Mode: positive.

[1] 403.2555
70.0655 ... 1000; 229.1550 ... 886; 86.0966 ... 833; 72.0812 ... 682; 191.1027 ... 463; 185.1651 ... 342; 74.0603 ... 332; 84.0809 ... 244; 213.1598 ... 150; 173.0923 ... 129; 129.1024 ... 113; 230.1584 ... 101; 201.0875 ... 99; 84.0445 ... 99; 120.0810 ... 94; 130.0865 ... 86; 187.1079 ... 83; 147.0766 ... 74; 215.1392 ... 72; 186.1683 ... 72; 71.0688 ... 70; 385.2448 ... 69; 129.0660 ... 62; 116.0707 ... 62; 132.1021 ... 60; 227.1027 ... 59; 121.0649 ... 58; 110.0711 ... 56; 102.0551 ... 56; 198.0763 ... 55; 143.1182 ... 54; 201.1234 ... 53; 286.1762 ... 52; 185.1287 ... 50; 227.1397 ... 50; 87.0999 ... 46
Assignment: Likely formula C18H34N4O6 ([M+H]+, ion C18H35N4O6+). Retention 1.6 min.
Peak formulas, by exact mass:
  m/z 385.2448 C18H33N4O5+ loss of H2O
  m/z 286.1762 C13H24N3O4+
  m/z 229.1550 C11H21N2O3+
  m/z 227.1397 C11H19N2O3+
  m/z 227.1027 C10H15N2O4+
  m/z 215.1392 C10H19N2O3+
  m/z 213.1598 C11H21N2O2+
  m/z 201.1234 C9H17N2O3+
  m/z 201.0875 C8H13N2O4+
  m/z 198.0763 C9H12NO4+
  m/z 191.1027 C7H15N2O4+
  m/z 187.1079 C8H15N2O3+
  m/z 185.1651 C10H21N2O+
  m/z 185.1287 C9H17N2O2+
  m/z 173.0923 C7H13N2O3+
  m/z 147.0766 C5H11N2O3+
  m/z 143.1182 C7H15N2O+
  m/z 132.1021 C6H14NO2+
  m/z 130.0865 C6H12NO2+
  m/z 129.1024 C6H13N2O+
  m/z 129.0660 C5H9N2O2+
  m/z 121.0649 C8H9O+
  m/z 120.0810 C8H10N+
  m/z 116.0707 C5H10NO2+
  m/z 110.0711 C5H8N3+
  m/z 102.0551 C4H8NO2+
  m/z 86.0966 C5H12N+
  m/z 84.0809 C5H10N+
  m/z 84.0445 C4H6NO+
  m/z 74.0603 C3H8NO+
  m/z 72.0812 C4H10N+
  m/z 70.0655 C4H8N+

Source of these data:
Species: Mus musculus
Acquired on: Q Exactive
Material: feces
Method: C18 positive mode DDA Q Exactive
Data set: Maternal Infant Mouse Antibiotics
